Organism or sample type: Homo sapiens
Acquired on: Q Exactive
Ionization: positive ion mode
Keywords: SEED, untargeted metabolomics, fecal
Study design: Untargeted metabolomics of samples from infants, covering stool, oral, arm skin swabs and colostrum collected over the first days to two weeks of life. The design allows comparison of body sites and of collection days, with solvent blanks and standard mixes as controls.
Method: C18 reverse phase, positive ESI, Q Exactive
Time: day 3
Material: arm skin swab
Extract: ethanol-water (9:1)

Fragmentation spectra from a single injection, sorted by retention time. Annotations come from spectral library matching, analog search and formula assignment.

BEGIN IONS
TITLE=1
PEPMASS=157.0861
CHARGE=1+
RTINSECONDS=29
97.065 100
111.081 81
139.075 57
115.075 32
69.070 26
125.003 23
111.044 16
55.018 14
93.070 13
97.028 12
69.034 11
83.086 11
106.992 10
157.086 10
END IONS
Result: The ion is C8H13O3+. Estimated probability 1.00.
Fragment ions: 55.018 = C3H3O+; 69.034 = C4H5O+ loss of C4H8O2; 69.070 = C5H9+ loss of C3H4O3; 83.086 = C6H11+ loss of C2H2O3; 93.070 = C7H9+ loss of CH2O2 + H2O; 97.028 = C5H5O2+ loss of C3H8O; 97.065 = C6H9O+ loss of C2H4O2; 111.044 = C6H7O2+ loss of C2H6O; 111.081 = C7H11O+ loss of CH2O2; 115.075 = C6H11O2+ loss of C2H2O; 139.075 = C8H11O2+ loss of H2O; 157.086 = C8H13O3+ (precursor)

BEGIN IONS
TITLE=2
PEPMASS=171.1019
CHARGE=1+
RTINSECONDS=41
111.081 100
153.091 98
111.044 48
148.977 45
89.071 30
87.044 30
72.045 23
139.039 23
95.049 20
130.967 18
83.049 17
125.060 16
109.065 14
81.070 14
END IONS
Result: The ion is C9H15O3+. Estimated probability 1.00.
Fragment ions: 81.070 = C6H9+ loss of C3H6O3; 83.049 = C5H7O+ loss of C4H8O2; 87.044 = C4H7O2+ loss of C5H8O; 95.049 = C6H7O+ loss of C3H8O2; 109.065 = C7H9O+ loss of C2H6O2; 111.044 = C6H7O2+ loss of C3H8O; 111.081 = C7H11O+ loss of C2H4O2; 125.060 = C7H9O2+ loss of C2H6O; 153.091 = C9H13O2+ loss of H2O

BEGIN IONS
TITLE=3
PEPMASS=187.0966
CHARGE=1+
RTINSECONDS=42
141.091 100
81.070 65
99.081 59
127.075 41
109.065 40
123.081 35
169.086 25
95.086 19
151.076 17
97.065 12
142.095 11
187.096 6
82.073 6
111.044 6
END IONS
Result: The ion is C9H15O4+. Estimated probability 1.00.
Fragment ions: 81.070 = C6H9+; 95.086 = C7H11+ loss of C2H4O4; 97.065 = C6H9O+ loss of C3H6O3; 99.081 = C6H11O+ loss of C3H4O3; 109.065 = C7H9O+ loss of C2H6O3; 111.044 = C6H7O2+ loss of C3H8O2; 127.075 = C7H11O2+ loss of C2H4O2; 141.091 = C8H13O2+ loss of CH2O2; 151.076 = C9H11O2+ loss of 2 H2O; 169.086 = C9H13O3+ loss of H2O; 187.096 = C9H15O4+ (precursor)

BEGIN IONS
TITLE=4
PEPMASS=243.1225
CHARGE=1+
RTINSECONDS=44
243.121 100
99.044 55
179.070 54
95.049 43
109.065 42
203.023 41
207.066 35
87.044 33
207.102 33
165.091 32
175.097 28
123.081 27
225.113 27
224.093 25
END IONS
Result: The ion is C12H19O5+. Estimated probability 0.91.
Fragment ions: 87.044 = C4H7O2+; 95.049 = C6H7O+; 99.044 = C5H7O2+; 109.065 = C7H9O+; 165.091 = C10H13O2+ loss of C2H6O3; 175.097 = C8H15O4+ loss of C4H4O; 179.070 = C10H11O3+ loss of C2H8O2; 207.102 = C12H15O3+ loss of 2 H2O; 225.113 = C12H17O4+ loss of H2O; 243.121 = C12H19O5+ (precursor)

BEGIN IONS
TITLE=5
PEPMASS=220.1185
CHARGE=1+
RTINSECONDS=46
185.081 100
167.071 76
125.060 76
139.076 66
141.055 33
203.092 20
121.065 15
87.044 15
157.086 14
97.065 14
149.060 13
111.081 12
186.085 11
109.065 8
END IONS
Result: Likely formula C9H14O5 ([M+NH4]+, ion C9H18NO5+). Estimated probability 0.98.
Fragment ions: 87.044 = C4H7O2+; 97.065 = C6H9O+; 109.065 = C7H9O+; 111.081 = C7H11O+; 121.065 = C8H9O+ loss of CH9NO4; 125.060 = C7H9O2+ loss of C2H9NO3; 139.076 = C8H11O2+ loss of CH7NO3; 141.055 = C7H9O3+ loss of C2H9NO2; 149.060 = C9H9O2+ loss of H9NO3; 157.086 = C8H13O3+ loss of CH5NO2; 167.071 = C9H11O3+ loss of 2 H2O + NH3; 185.081 = C9H13O4+ loss of H2O + NH3; 203.092 = C9H15O5+ loss of NH3

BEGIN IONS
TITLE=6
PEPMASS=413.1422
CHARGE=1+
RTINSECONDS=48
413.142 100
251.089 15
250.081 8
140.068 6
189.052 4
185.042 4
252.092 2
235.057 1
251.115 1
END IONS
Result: Likely formula C17H26O10 ([M+Na]+, ion C17H26NaO10+). Estimated probability 0.99.
Chance of each structure for C17H26O10 [M+Na]+: COc1cc(CC(O)CO)cc(OC)c1OC1OC(CO)C(O)C(O)C1O: 48%; something else: 52%
Fragment ions: 185.042 = C6H10NaO5+; 189.052 = C9H10NaO3+; 250.081 = C11H15NaO5+•; 251.089 = C11H16NaO5+; 413.142 = C17H26NaO10+ (precursor)

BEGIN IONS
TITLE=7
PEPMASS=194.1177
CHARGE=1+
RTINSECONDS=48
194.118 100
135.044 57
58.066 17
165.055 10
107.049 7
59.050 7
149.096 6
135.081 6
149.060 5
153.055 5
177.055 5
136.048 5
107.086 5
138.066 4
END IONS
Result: The ion is C11H16NO2+. Estimated probability 0.98.
Fragment ions: 58.066 = C3H8N+; 59.050 = C3H7O+; 107.049 = C7H7O+ loss of C4H9NO; 107.086 = C8H11+ loss of C3H5NO2; 135.044 = C8H7O2+ loss of C3H9N; 149.060 = C9H9O2+ loss of C2H7N; 149.096 = C10H13O+ loss of CH3NO; 194.118 = C11H16NO2+ (precursor)

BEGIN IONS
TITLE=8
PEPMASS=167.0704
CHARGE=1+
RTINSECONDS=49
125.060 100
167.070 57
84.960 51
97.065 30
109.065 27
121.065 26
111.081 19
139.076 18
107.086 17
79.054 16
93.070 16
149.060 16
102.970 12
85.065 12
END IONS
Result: The ion is C9H11O3+. Estimated probability 1.00.
Fragment ions: 79.054 = C6H7+ loss of C3H4O3; 85.065 = C5H9O+ loss of C4H2O2; 93.070 = C7H9+ loss of C2H2O3; 97.065 = C6H9O+ loss of C3H2O2; 109.065 = C7H9O+ loss of C2H2O2; 111.081 = C7H11O+ loss of C2O2; 121.065 = C8H9O+ loss of CH2O2; 125.060 = C7H9O2+ loss of C2H2O; 139.076 = C8H11O2+ loss of CO; 149.060 = C9H9O2+ loss of H2O; 167.070 = C9H11O3+ (precursor)

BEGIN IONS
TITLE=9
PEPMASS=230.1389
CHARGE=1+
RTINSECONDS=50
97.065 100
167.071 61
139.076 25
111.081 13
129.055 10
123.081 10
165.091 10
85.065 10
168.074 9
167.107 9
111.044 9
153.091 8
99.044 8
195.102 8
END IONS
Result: Likely formula C11H16O4 ([M+NH4]+, ion C11H20NO4+). Estimated probability 0.98.
Fragment ions: 85.065 = C5H9O+; 97.065 = C6H9O+; 99.044 = C5H7O2+; 111.044 = C6H7O2+; 111.081 = C7H11O+; 129.055 = C6H9O3+; 139.076 = C8H11O2+ loss of C3H9NO2; 153.091 = C9H13O2+ loss of C2H7NO2; 165.091 = C10H13O2+ loss of CH7NO2; 167.071 = C9H11O3+ loss of C2H9NO; 167.107 = C10H15O2+ loss of CH5NO2; 195.102 = C11H15O3+ loss of H2O + NH3

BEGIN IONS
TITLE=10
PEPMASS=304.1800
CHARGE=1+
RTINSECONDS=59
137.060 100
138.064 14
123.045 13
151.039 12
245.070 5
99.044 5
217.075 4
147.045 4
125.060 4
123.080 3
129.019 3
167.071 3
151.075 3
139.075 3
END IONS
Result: Unknown.

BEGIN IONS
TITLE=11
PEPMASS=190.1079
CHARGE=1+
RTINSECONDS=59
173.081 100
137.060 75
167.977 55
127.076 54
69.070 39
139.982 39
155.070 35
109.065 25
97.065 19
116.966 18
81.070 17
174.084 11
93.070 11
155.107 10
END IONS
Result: Likely formula C8H12O4 ([M+NH4]+, ion C8H16NO4+). Estimated probability 0.96.
Fragment ions: 69.070 = C5H9+; 81.070 = C6H9+; 93.070 = C7H9+ loss of CH7NO4; 97.065 = C6H9O+ loss of C2H7NO3; 109.065 = C7H9O+ loss of CH7NO3; 127.076 = C7H11O2+ loss of CH5NO2; 137.060 = C8H9O2+ loss of 2 H2O + NH3; 155.070 = C8H11O3+ loss of H2O + NH3; 173.081 = C8H13O4+ loss of NH3

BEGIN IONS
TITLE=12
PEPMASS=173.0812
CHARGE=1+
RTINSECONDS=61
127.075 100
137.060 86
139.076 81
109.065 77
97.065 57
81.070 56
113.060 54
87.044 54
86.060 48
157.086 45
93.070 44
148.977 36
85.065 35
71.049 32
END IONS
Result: The ion is C8H13O4+. Estimated probability 1.00.
Fragment ions: 71.049 = C4H7O+; 81.070 = C6H9+ loss of C2H4O4; 85.065 = C5H9O+ loss of C3H4O3; 87.044 = C4H7O2+ loss of C4H6O2; 93.070 = C7H9+ loss of CH4O4; 97.065 = C6H9O+ loss of C2H4O3; 109.065 = C7H9O+ loss of CH2O2 + H2O; 113.060 = C6H9O2+ loss of C2H4O2; 127.075 = C7H11O2+ loss of CH2O2; 137.060 = C8H9O2+ loss of 2 H2O

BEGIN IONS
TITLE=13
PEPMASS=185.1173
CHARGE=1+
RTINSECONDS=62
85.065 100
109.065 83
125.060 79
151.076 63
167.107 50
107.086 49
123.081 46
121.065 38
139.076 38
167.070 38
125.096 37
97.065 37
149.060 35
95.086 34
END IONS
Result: Likely formula C10H16O3 ([M+H]+, ion C10H17O3+). Estimated probability 0.94.
Fragment ions: 85.065 = C5H9O+; 95.086 = C7H11+ loss of C3H6O3; 97.065 = C6H9O+ loss of C4H8O2; 107.086 = C8H11+ loss of C2H6O3; 109.065 = C7H9O+ loss of C3H8O2; 121.065 = C8H9O+ loss of C2H8O2; 125.060 = C7H9O2+ loss of C3H8O; 139.076 = C8H11O2+ loss of C2H6O; 151.076 = C9H11O2+ loss of CH6O; 167.107 = C10H15O2+ loss of H2O

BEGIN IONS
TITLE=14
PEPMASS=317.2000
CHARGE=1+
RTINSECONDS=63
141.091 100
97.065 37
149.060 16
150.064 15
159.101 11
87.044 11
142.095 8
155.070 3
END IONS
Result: Unassigned.

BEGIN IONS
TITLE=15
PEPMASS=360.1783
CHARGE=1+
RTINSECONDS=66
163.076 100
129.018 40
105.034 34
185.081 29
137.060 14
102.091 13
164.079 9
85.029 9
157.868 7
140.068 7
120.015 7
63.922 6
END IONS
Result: Likely formula C20H22O5 ([M+NH4]+, ion C20H26NO5+). Likely class: Benzene and substituted derivatives. Estimated probability 0.90.
Chance of each structure for C20H22O5 [M+NH4]+: Di(propylene glycol) dibenzoate, CC(COCC(C)OC(=O)c1ccccc1)OC(=O)c1ccccc1: 30%; 2-(2-benzoyloxypropoxy)propyl benzoate, CC(COC(=O)c1ccccc1)OCC(C)OC(=O)c1ccccc1: 14%; 3-(3-benzoyloxypropoxy)propyl benzoate, O=C(OCCCOCCCOC(=O)c1ccccc1)c1ccccc1: 8%; 2-(1-benzoyloxypropan-2-yloxy)propyl benzoate, CC(COC(=O)c1ccccc1)OC(C)COC(=O)c1ccccc1: 7%; something else: 41%
Fragment ions: 85.029 = C4H5O2+; 105.034 = C7H5O+; 129.018 = C5H5O4+; 137.060 = C8H9O2+; 163.076 = C10H11O2+; 185.081 = C9H13O4+

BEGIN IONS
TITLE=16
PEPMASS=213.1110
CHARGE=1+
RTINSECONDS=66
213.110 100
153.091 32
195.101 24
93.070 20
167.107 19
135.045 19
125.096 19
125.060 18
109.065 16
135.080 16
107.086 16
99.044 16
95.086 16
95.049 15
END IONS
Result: No annotation.

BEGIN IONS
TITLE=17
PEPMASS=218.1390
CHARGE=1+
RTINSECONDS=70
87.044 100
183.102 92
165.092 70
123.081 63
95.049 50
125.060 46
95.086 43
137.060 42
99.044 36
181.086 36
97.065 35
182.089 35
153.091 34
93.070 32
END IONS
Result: The ion is C10H20NO4+. Estimated probability 0.93.
Fragment ions: 87.044 = C4H7O2+; 93.070 = C7H9+; 95.049 = C6H7O+; 95.086 = C7H11+; 97.065 = C6H9O+; 99.044 = C5H7O2+; 125.060 = C7H9O2+ loss of C3H11NO2; 137.060 = C8H9O2+ loss of C2H11NO2; 153.091 = C9H13O2+ loss of CH7NO2; 165.092 = C10H13O2+ loss of 2 H2O + NH3; 183.102 = C10H15O3+ loss of H2O + NH3

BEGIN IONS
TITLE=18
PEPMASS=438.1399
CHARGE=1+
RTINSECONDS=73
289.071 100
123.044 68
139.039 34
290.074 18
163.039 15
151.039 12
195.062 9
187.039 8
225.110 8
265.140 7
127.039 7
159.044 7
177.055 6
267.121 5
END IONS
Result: Likely formula C20H20O10 ([M+NH4]+, ion C20H24NO10+). Estimated probability 0.97.
Fragment ions: 123.044 = C7H7O2+; 127.039 = C6H7O3+; 139.039 = C7H7O3+; 151.039 = C8H7O3+; 159.044 = C10H7O2+; 163.039 = C9H7O3+; 177.055 = C10H9O3+; 187.039 = C11H7O3+; 267.121 = C14H19O5+; 289.071 = C15H13O6+

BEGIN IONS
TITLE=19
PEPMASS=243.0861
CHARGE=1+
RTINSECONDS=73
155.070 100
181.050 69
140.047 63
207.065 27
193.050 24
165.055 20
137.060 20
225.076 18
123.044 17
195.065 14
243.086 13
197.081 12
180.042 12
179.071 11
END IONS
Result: Likely formula C11H14O6 ([M+H]+, ion C11H15O6+). Likely class: Organooxygen compounds. Estimated probability 0.98.
Chance of each structure for C11H14O6 [M+H]+: 2,3-dihydroxy-1-(4-hydroxy-3,5-dimethoxyphenyl)propan-1-one, COc1cc(C(=O)C(O)CO)cc(OC)c1O: 48%; methyl 2-hydroxy-2-(4-hydroxy-3,5-dimethoxyphenyl)acetate, COC(=O)C(O)c1cc(OC)c(O)c(OC)c1: 4%; something else: 48%
Fragment ions: 123.044 = C7H7O2+; 137.060 = C8H9O2+; 140.047 = C7H8O3+•; 155.070 = C8H11O3+ loss of C3H4O3; 165.055 = C9H9O3+ loss of C2H6O3; 179.071 = C10H11O3+ loss of CH2O2 + H2O; 180.042 = C9H8O4+•; 181.050 = C9H9O4+ loss of C2H6O2; 193.050 = C10H9O4+ loss of CH6O2; 195.065 = C10H11O4+ loss of CH4O2; 197.081 = C10H13O4+ loss of CH2O2; 207.065 = C11H11O4+ loss of 2 H2O; 225.076 = C11H13O5+ loss of H2O; 243.086 = C11H15O6+ (precursor)

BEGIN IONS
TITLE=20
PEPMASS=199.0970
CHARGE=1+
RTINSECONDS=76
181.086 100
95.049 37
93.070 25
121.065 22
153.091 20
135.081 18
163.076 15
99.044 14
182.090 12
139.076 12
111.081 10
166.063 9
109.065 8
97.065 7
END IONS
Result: The ion is C10H15O4+. Estimated probability 1.00.
Fragment ions: 93.070 = C7H9+; 95.049 = C6H7O+; 97.065 = C6H9O+; 99.044 = C5H7O2+; 109.065 = C7H9O+ loss of C3H6O3; 111.081 = C7H11O+ loss of C3H4O3; 121.065 = C8H9O+ loss of C2H6O3; 139.076 = C8H11O2+ loss of C2H4O2; 153.091 = C9H13O2+ loss of CH2O2; 163.076 = C10H11O2+ loss of 2 H2O; 181.086 = C10H13O3+ loss of H2O

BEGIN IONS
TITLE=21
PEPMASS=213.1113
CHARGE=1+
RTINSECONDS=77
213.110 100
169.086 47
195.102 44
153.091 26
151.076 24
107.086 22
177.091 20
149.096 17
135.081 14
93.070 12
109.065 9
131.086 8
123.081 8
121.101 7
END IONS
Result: Not annotated.

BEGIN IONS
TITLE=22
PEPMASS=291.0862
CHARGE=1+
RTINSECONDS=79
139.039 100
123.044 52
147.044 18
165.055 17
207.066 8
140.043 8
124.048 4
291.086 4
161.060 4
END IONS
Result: epicatechin, C15H14O6, [M+H]+, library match (level 2). SMILES c1(O)cc(O)cc2c1CC(O)C(c1ccc(O)c(O)c1)O2 The isomer 3`,4,4`,5,7-Pentahydroxyflavan (Oc1cc(O)c2c(c1)OC(c1ccc(O)c(O)c1)CC2O) fits about as well. (Phenylpropanoids and polyketides / Flavonoids).
Fragment ions: 123.044 = C7H7O2+; 139.039 = C7H7O3+; 147.044 = C9H7O2+; 161.060 = C10H9O2+; 165.055 = C9H9O3+; 207.066 = C11H11O4+ loss of C4H4O2; 291.086 = C15H15O6+ (precursor)

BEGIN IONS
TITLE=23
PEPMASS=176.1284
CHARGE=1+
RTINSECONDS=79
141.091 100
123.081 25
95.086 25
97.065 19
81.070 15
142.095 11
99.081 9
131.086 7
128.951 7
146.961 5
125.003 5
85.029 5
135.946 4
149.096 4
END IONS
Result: Likely formula C8H14O3 ([M+NH4]+, ion C8H18NO3+). Estimated probability 0.96.
Fragment ions: 81.070 = C6H9+ loss of C2H9NO3; 85.029 = C4H5O2+ loss of C4H13NO; 95.086 = C7H11+ loss of CH7NO3; 97.065 = C6H9O+ loss of C2H9NO2; 99.081 = C6H11O+ loss of C2H7NO2; 141.091 = C8H13O2+ loss of H2O + NH3

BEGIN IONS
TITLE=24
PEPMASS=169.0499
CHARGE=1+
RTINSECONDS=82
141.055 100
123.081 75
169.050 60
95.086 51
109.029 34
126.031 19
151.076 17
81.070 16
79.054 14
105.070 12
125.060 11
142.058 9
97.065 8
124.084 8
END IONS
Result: Likely formula C8H8O4 ([M+H]+, ion C8H9O4+). Estimated probability 0.95.
Chance of each structure for C8H8O4 [M+H]+: 2,6-Dimethoxyquinone, COC1=CC(=O)C=C(OC)C1=O: 18%; 2,5-Dimethoxy-1,4-benzoquinone, COC1=CC(=O)C(OC)=CC1=O: 14%; 4,5-dimethoxycyclohexa-3,5-diene-1,2-dione, COC1=CC(=O)C(=O)C=C1OC: 5%; 3,5-dimethoxycyclohexa-3,5-diene-1,2-dione, COC1=CC(=O)C(=O)C(OC)=C1: 4%; something else: 59%
Fragment ions: 79.054 = C6H7+ loss of C2H2O4; 81.070 = C6H9+ loss of C2O4; 97.065 = C6H9O+ loss of C2O3; 109.029 = C6H5O2+ loss of C2H4O2; 125.060 = C7H9O2+ loss of CO2; 126.031 = C6H6O3+•; 141.055 = C7H9O3+ loss of CO; 169.050 = C8H9O4+ (precursor)

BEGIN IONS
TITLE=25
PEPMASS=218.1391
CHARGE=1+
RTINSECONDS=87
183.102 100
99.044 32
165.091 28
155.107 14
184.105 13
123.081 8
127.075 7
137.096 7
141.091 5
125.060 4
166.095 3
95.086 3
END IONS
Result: Likely formula C10H16O4 ([M+NH4]+, ion C10H20NO4+). Estimated probability 0.99.
Chance of each structure for C10H16O4 [M+NH4]+: 6,9-dioxo-decanoic acid, CC(=O)CCC(=O)CCCCC(=O)O: 18%; something else: 82%
Fragment ions: 99.044 = C5H7O2+; 125.060 = C7H9O2+ loss of C3H11NO2; 127.075 = C7H11O2+ loss of C3H9NO2; 137.096 = C9H13O+ loss of CH7NO3; 141.091 = C8H13O2+ loss of C2H7NO2; 155.107 = C9H15O2+ loss of CH5NO2; 165.091 = C10H13O2+ loss of 2 H2O + NH3; 183.102 = C10H15O3+ loss of H2O + NH3

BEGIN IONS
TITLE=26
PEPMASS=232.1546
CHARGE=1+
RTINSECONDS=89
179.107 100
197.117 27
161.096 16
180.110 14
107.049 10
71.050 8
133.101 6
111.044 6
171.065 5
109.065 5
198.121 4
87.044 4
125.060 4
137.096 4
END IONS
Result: Likely formula C11H18O4 ([M+NH4]+, ion C11H22NO4+). Estimated probability 0.99.
Fragment ions: 71.050 = C4H7O+; 87.044 = C4H7O2+; 107.049 = C7H7O+; 109.065 = C7H9O+; 111.044 = C6H7O2+; 133.101 = C10H13+ loss of CH9NO4; 161.096 = C11H13O+ loss of H9NO3; 179.107 = C11H15O2+ loss of 2 H2O + NH3; 197.117 = C11H17O3+ loss of H2O + NH3

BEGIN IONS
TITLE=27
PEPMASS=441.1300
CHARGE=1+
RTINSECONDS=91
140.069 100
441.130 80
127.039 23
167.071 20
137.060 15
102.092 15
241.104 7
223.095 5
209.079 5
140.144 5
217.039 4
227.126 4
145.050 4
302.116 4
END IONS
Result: Unknown.

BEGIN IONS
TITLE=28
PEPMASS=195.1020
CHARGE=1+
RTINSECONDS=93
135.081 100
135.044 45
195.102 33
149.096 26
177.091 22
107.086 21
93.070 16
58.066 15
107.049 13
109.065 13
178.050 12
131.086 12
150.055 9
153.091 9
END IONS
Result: The ion is C11H15O3+. Estimated probability 1.00.
Fragment ions: 93.070 = C7H9+; 107.049 = C7H7O+ loss of C4H8O2; 107.086 = C8H11+ loss of C3H4O3; 109.065 = C7H9O+ loss of C4H6O2; 131.086 = C10H11+ loss of CH2O2 + H2O; 135.044 = C8H7O2+ loss of C3H8O; 149.096 = C10H13O+ loss of CH2O2; 153.091 = C9H13O2+ loss of C2H2O; 177.091 = C11H13O2+ loss of H2O; 195.102 = C11H15O3+ (precursor)

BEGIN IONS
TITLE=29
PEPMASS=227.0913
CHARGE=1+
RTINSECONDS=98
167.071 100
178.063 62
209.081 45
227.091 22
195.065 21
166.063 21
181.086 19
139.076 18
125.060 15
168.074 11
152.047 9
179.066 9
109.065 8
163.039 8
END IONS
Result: The ion is C11H15O5+. Estimated probability 1.00.
Fragment ions: 109.065 = C7H9O+; 125.060 = C7H9O2+; 139.076 = C8H11O2+ loss of C3H4O3; 163.039 = C9H7O3+ loss of C2H8O2; 166.063 = C9H10O3+•; 167.071 = C9H11O3+ loss of C2H4O2; 178.063 = C10H10O3+•; 181.086 = C10H13O3+ loss of CH2O2; 195.065 = C10H11O4+ loss of CH4O; 209.081 = C11H13O4+ loss of H2O; 227.091 = C11H15O5+ (precursor)

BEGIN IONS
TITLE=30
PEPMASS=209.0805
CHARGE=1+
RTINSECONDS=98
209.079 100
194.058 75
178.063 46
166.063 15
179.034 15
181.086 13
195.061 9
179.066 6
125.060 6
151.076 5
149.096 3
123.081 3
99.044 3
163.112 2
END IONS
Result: Best ion formula, uncertain: C11H13O4+. Estimated probability 0.88.
Fragment ions: 125.060 = C7H9O2+ loss of C4H4O2; 151.076 = C9H11O2+ loss of C2H2O2; 166.063 = C9H10O3+•; 178.063 = C10H10O3+•; 179.034 = C9H7O4+ loss of C2H6; 181.086 = C10H13O3+ loss of CO; 194.058 = C10H10O4+•; 209.079 = C11H13O4+ (precursor)

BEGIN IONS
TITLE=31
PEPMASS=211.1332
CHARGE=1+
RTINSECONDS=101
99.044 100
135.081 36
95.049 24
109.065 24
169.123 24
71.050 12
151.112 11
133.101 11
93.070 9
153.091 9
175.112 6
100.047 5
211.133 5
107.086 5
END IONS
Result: The ion is C12H19O3+. Estimated probability 1.00.
Fragment ions: 71.050 = C4H7O+; 93.070 = C7H9+; 95.049 = C6H7O+; 99.044 = C5H7O2+; 107.086 = C8H11+; 109.065 = C7H9O+; 133.101 = C10H13+ loss of C2H6O3; 151.112 = C10H15O+ loss of C2H4O2; 153.091 = C9H13O2+ loss of C3H6O; 169.123 = C10H17O2+ loss of C2H2O; 175.112 = C12H15O+ loss of 2 H2O; 211.133 = C12H19O3+ (precursor)

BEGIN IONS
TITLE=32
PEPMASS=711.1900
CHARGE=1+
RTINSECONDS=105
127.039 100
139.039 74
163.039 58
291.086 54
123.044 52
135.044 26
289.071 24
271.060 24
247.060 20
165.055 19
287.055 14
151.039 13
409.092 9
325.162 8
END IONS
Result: Likely formula C35H34O16 ([M+H]+, ion C35H35O16+). Likely class: Flavonoids. Estimated probability 0.96.
Chance of each structure for C35H34O16 [M+H]+: Oc1cc(O)c2c(c1)OC(c1ccc(O)c(O)c1)C(OC1OCC(O)C(O)C1O)C2c1c(O)cc(O)c2c1OC(c1ccc(O)c(O)c1)C(O)C2 (in silico): 16%; Oc1cc(O)c2c(c1)OC(c1ccc(O)c(O)c1)C(O)C2c1c(OC2OCC(O)C(O)C2O)cc(O)c2c1OC(c1ccc(O)c(O)c1)C(O)C2: 6%; something else: 78%
Fragment ions: 123.044 = C7H7O2+; 127.039 = C6H7O3+; 135.044 = C8H7O2+; 139.039 = C7H7O3+; 151.039 = C8H7O3+; 163.039 = C9H7O3+; 165.055 = C9H9O3+; 247.060 = C13H11O5+; 271.060 = C15H11O5+; 287.055 = C15H11O6+; 289.071 = C15H13O6+; 291.086 = C15H15O6+; 409.092 = C22H17O8+

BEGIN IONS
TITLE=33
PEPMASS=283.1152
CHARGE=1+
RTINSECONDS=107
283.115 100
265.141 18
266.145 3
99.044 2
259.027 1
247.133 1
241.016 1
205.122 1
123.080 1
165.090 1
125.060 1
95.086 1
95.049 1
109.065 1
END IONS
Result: No annotation.
